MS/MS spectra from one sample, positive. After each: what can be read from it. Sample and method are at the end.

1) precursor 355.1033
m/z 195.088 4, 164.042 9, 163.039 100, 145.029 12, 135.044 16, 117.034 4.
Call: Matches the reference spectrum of Chlorogenic Acid. Formula C16H18O9, ion [M+H]+, structure O=C(C=Cc1ccc(O)c(O)c1)OC1CC(O)(C(=O)O)CC(O)C1O. Alternative with the same formula: Cryptochlorogenic acid (O=C(C=Cc1ccc(O)c(O)c1)OC1C(O)CC(O)(C(=O)O)CC1O). Eluted at 123 s.
Annotated peaks: 117.034 C8H5O+; 135.044 C8H7O2+; 145.029 C9H5O2+; 163.039 C9H7O3+

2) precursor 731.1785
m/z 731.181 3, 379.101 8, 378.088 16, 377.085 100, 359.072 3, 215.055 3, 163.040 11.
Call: The ion is C32H36NaO18+. Estimated probability 1.00. Eluted at 96 s.
Annotated peaks: 163.040 C9H7O3+; 377.085 C16H18NaO9+; 379.101 C16H20NaO9+; 731.181 precursor

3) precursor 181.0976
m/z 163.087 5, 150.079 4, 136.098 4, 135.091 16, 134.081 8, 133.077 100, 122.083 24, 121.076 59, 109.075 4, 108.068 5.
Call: The ion is C9H13N2O2+. Estimated probability 1.00. Eluted at 63 s.
Annotated peaks: 109.075 C6H9N2+ (loss of C3H4O2); 121.076 C7H9N2+ (loss of C2H4O2); 122.083 C7H10N2+•; 133.077 C8H9N2+ (loss of CH4O2); 135.091 C8H11N2+ (loss of CH2O2); 163.087 C9H11N2O+ (loss of H2O)

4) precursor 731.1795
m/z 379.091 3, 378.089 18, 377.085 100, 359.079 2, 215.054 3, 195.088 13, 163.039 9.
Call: The ion is C32H36NaO18+. Estimated probability 1.00. Eluted at 127 s.
Annotated peaks: 163.039 C9H7O3+; 377.085 C16H18NaO9+

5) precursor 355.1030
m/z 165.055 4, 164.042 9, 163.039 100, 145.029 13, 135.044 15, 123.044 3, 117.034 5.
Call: C16H18O9, seen as [M+H]+. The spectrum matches Chlorogenic Acid, C1(O)C(O)CC(O)(C(=O)O)CC1OC(=O)C=Cc1ccc(O)c(O)c1 (MSI level 2). Alternative with the same formula: Cryptochlorogenic acid (O=C(C=Cc1ccc(O)c(O)c1)OC1C(O)CC(O)(C(=O)O)CC1O). Eluted at 70 s.
Annotated peaks: 117.034 C8H5O+; 135.044 C8H7O2+; 145.029 C9H5O2+; 163.039 C9H7O3+

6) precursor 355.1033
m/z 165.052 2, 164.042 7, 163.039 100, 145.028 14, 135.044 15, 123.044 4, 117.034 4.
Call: Putatively Chlorogenic Acid (C16H18O9, [M+H]+): C1(O)C(O)CC(O)(C(=O)O)CC1OC(=O)C=Cc1ccc(O)c(O)c1 Ambiguous: Cryptochlorogenic acid (O=C(C=Cc1ccc(O)c(O)c1)OC1C(O)CC(O)(C(=O)O)CC1O) fits too. Eluted at 71 s.
Annotated peaks: 117.034 C8H5O+; 135.044 C8H7O2+; 145.028 C9H5O2+; 163.039 C9H7O3+

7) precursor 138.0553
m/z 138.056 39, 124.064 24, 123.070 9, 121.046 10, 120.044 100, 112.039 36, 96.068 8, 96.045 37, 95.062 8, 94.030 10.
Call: The ion is C7H8NO2+. Estimated probability 1.00. Eluted at 68 s.
Annotated peaks: 94.030 C5H4NO+ (loss of C2H4O); 96.045 C5H6NO+ (loss of C2H2O); 112.039 C5H6NO2+ (loss of C2H2); 120.044 C7H6NO+ (loss of H2O); 138.056 precursor

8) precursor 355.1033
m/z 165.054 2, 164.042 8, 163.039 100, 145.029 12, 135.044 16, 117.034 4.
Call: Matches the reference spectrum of Chlorogenic Acid. Formula C16H18O9, ion [M+H]+, structure O=C(C=Cc1ccc(O)c(O)c1)OC1CC(O)(C(=O)O)CC(O)C1O. Could also be Cryptochlorogenic acid (O=C(C=Cc1ccc(O)c(O)c1)OC1C(O)CC(O)(C(=O)O)CC1O). Eluted at 93 s.
Annotated peaks: 117.034 C8H5O+; 135.044 C8H7O2+; 145.029 C9H5O2+; 163.039 C9H7O3+

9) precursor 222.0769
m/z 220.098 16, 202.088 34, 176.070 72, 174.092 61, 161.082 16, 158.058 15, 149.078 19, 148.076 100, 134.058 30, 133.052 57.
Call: Ion C11H12NO4+, likely [M+H]+ of C11H11NO4; structure open. Estimated probability 0.97. Eluted at 119 s.
Annotated peaks: 133.052 C8H7NO+•; 148.076 C9H10NO+ (loss of C2H2O3); 176.070 C10H10NO2+ (loss of CH2O2)

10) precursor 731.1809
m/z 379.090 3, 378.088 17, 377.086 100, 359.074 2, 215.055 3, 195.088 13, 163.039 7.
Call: The ion is C32H36NaO18+. Estimated probability 1.00. Eluted at 122 s.
Annotated peaks: 163.039 C9H7O3+

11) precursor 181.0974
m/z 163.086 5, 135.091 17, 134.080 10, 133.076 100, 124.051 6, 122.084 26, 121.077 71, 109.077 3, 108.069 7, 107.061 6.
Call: The ion is C9H13N2O2+. Estimated probability 1.00. Eluted at 61 s.
Annotated peaks: 107.061 C6H7N2+ (loss of C3H6O2); 121.077 C7H9N2+ (loss of C2H4O2); 122.084 C7H10N2+•; 133.076 C8H9N2+ (loss of CH4O2); 135.091 C8H11N2+ (loss of CH2O2); 163.086 C9H11N2O+ (loss of H2O)

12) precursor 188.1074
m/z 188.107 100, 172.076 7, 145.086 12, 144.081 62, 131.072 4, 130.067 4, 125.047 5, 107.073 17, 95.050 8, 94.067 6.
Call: The ion is C12H14NO+. Likely class: Pyridines and derivatives. Estimated probability 0.95. Eluted at 94 s.
Annotated peaks: 95.050 C6H7O+ (loss of C6H7N); 107.073 C7H9N+•; 144.081 C10H10N+ (loss of C2H4O); 172.076 C11H10NO+ (loss of CH4); 188.107 precursor

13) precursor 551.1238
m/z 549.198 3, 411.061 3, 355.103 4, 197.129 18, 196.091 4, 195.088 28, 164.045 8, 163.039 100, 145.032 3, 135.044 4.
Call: Unassigned. Eluted at 98 s.

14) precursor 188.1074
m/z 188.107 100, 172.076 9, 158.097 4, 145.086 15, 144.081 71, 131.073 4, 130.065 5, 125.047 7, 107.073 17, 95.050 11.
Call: The ion is C12H14NO+. Likely class: Pyridines and derivatives. Estimated probability 0.95. Eluted at 91 s.
Annotated peaks: 95.050 C6H7O+ (loss of C6H7N); 107.073 C7H9N+•; 130.065 C9H8N+ (loss of C3H6O); 144.081 C10H10N+ (loss of C2H4O); 158.097 C11H12N+ (loss of CH2O); 172.076 C11H10NO+ (loss of CH4); 188.107 precursor

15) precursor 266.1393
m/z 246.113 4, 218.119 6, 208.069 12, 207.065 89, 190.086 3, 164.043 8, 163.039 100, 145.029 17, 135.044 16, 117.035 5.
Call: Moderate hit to Caffeoylcholine, c1(O)cc(C=CC(=O)OCC[N+](C)(C)C)ccc1O; C14H20NO4 as [M]+. The formula is firmer than the structure. Eluted at 65 s.
Annotated peaks: 135.044 C8H7O2+; 145.029 C9H5O2+; 163.039 C9H7O3+; 207.065 C11H11O4+ (loss of C3H9N)

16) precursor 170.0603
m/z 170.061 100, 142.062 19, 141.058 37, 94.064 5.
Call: Ion C11H8NO+, likely [M+H]+ of C11H7NO; structure open. Estimated probability 0.90. Eluted at 148 s.
Candidates for C11H7NO [M+H]+, with the chance of each: cyclopenta[g][1,4]benzoxazine, c1cc2cc3nccoc3cc2c1 (28%); none of these (72%)
Annotated peaks: 141.058 C10H7N+•; 170.061 precursor

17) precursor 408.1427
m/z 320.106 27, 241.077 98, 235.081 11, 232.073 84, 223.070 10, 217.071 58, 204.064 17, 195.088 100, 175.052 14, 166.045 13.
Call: No confident match or formula. Eluted at 114 s.

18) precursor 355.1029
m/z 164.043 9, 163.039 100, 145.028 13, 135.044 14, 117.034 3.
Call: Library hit: Chlorogenic Acid; C16H18O9; [M+H]+; O=C(C=Cc1ccc(O)c(O)c1)OC1CC(O)(C(=O)O)CC(O)C1O. The isomer Cryptochlorogenic acid (O=C(C=Cc1ccc(O)c(O)c1)OC1C(O)CC(O)(C(=O)O)CC1O) fits about as well. Eluted at 40 s.
Annotated peaks: 117.034 C8H5O+; 135.044 C8H7O2+; 145.028 C9H5O2+; 163.039 C9H7O3+

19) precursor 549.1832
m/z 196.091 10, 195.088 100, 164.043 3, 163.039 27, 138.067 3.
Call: Unassigned. Eluted at 111 s.

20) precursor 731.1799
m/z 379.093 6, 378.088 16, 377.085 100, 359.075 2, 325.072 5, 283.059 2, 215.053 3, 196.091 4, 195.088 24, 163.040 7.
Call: The ion is C32H36NaO18+. Estimated probability 1.00. Eluted at 118 s.
Annotated peaks: 163.040 C9H7O3+; 195.088 C7H15O6+; 325.072 C18H13O6+; 377.085 C16H18NaO9+

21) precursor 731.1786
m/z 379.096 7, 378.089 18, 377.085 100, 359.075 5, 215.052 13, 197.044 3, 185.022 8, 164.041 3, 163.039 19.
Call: The ion is C32H36NaO18+. Estimated probability 1.00. Eluted at 54 s.
Annotated peaks: 163.039 C9H7O3+; 185.022 C9H6NaO3+; 215.052 C7H12NaO6+; 359.075 C16H16NaO8+; 377.085 C16H18NaO9+

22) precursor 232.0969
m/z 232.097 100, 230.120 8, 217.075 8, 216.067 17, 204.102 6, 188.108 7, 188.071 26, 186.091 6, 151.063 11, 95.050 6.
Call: Ion C13H14NO3+, likely [M+H]+ of C13H13NO3; structure open. Estimated probability 0.80. Eluted at 78 s.
Annotated peaks: 95.050 C6H7O+; 151.063 C8H9NO2+•; 186.091 C12H12NO+ (loss of CH2O2); 188.071 C11H10NO2+ (loss of C2H4O); 204.102 C12H14NO2+ (loss of CO); 216.067 C12H10NO3+ (loss of CH4); 217.075 C12H11NO3+•; 232.097 precursor

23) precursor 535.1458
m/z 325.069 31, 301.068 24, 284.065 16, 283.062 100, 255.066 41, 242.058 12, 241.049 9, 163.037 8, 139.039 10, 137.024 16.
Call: The ion is C25H27O13+. Estimated probability 0.97. Eluted at 160 s.
Annotated peaks: 137.024 C7H5O3+; 139.039 C7H7O3+; 241.049 C14H9O4+; 242.058 C14H10O4+•; 255.066 C15H11O4+; 283.062 C16H11O5+

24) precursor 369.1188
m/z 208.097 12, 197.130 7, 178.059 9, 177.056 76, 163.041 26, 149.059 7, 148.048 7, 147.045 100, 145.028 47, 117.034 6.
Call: The ion is C17H21O9+. Estimated probability 1.00. Eluted at 102 s.
Candidates for C17H22O10 [M+H-H2O]+, with the chance of each: COc1cc(C=CC(=O)OCC(O)C(O)C(O)C(O)C=O)cc(OC)c1O (7%); sinapoyl glucose, COc1cc(C=CC(=O)C(=O)C(O)C(O)C(O)C(O)CO)cc(OC)c1O (3%); none of these (90%)
Annotated peaks: 117.034 C8H5O+; 145.028 C9H5O2+; 147.045 C9H7O2+; 149.059 C9H9O2+; 177.056 C10H9O3+

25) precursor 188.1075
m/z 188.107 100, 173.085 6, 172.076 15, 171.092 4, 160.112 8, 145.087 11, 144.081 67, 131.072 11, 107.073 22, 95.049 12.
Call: The ion is C12H14NO+. Estimated probability 0.95. Eluted at 86 s.
Annotated peaks: 95.049 C6H7O+ (loss of C6H7N); 107.073 C7H9N+•; 144.081 C10H10N+ (loss of C2H4O); 160.112 C11H14N+ (loss of CO); 172.076 C11H10NO+ (loss of CH4); 188.107 precursor

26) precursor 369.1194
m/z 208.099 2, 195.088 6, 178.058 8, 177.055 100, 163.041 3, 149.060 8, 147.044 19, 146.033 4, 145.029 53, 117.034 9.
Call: 3-O-Feruloylquinic acid, COc1cc(C=CC(=O)OC2CC(O)(C(=O)O)CC(O)C2O)ccc1O or a close isomer (C17H20O9, [M+H]+). Estimated probability 0.94. Eluted at 111 s.
Candidates for C17H20O9 [M+H]+, with the chance of each: 3-O-Feruloylquinic acid, COc1cc(C=CC(=O)OC2CC(O)(C(=O)O)CC(O)C2O)ccc1O (40%); COc1ccc(C=CC(=O)OC2CC(O)(C(=O)O)CC(O)C2O)cc1O (8%); 4-Feruloylquinic acid, COc1cc(C=CC(=O)OC2C(O)CC(O)(C(=O)O)CC2O)ccc1O (4%); none of these (48%)
Annotated peaks: 117.034 C8H5O+; 145.029 C9H5O2+; 147.044 C9H7O2+; 149.060 C9H9O2+; 177.055 C10H9O3+

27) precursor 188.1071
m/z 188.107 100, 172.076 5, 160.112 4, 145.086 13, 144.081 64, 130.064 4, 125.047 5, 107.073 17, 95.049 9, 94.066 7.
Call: The ion is C12H14NO+. Estimated probability 0.95. Eluted at 93 s.
Annotated peaks: 94.066 C6H8N+ (loss of C6H6O); 95.049 C6H7O+ (loss of C6H7N); 107.073 C7H9N+•; 144.081 C10H10N+ (loss of C2H4O); 160.112 C11H14N+ (loss of CO); 172.076 C11H10NO+ (loss of CH4); 188.107 precursor

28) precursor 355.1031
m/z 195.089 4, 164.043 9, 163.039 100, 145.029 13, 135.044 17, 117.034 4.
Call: Chlorogenic Acid, C16H18O9, [M+H]+, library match (level 2). SMILES C1(O)CC(O)(C(=O)O)CC(OC(=O)C=Cc2ccc(O)c(O)c2)C1O Ambiguous: Cryptochlorogenic acid (O=C(C=Cc1ccc(O)c(O)c1)OC1C(O)CC(O)(C(=O)O)CC1O) fits too. Eluted at 125 s.
Annotated peaks: 117.034 C8H5O+; 135.044 C8H7O2+; 145.029 C9H5O2+; 163.039 C9H7O3+

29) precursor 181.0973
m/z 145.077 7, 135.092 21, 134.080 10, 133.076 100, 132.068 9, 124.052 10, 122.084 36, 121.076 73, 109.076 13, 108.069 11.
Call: The ion is C9H13N2O2+. Estimated probability 1.00. Eluted at 56 s.
Annotated peaks: 108.069 C6H8N2+•; 109.076 C6H9N2+ (loss of C3H4O2); 121.076 C7H9N2+ (loss of C2H4O2); 122.084 C7H10N2+•; 133.076 C8H9N2+ (loss of CH4O2); 135.092 C8H11N2+ (loss of CH2O2); 145.077 C9H9N2+ (loss of 2 H2O)

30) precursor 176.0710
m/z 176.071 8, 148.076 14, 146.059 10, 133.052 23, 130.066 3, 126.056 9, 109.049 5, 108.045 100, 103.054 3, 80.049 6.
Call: Ion C10H10NO2+, likely [M+H]+ of C10H9NO2; structure open. Estimated probability 0.96. Eluted at 69 s.
Candidates for C10H9NO2 [M+H]+, with the chance of each: Oc1ccc(Cc2ccco2)nc1 (in silico) (17%); none of these (83%)
Annotated peaks: 80.049 C5H6N+ (loss of C5H4O2); 108.045 C6H6NO+ (loss of C4H4O); 133.052 C8H7NO+•; 148.076 C9H10NO+ (loss of CO); 176.071 precursor

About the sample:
Source given for the study: food fermentation metagenome
Mass spectrometer: maXis
Preparation in this study: Standard ethanol extraction; C18 reversed-phase UHPLC; Bruker maXis Impact QTOF, positive mode data-dependent MS/MS.
Sample: method: C18 UHPLC, positive mode, maXis Impact; beverage type: coffee; extract: ethanol; material: Coffee, iced, unsweetened, Starbucks
Title: GFOP - Food - Beverage - plate28 beverage
Keywords: food, beverage, GFOP
Repository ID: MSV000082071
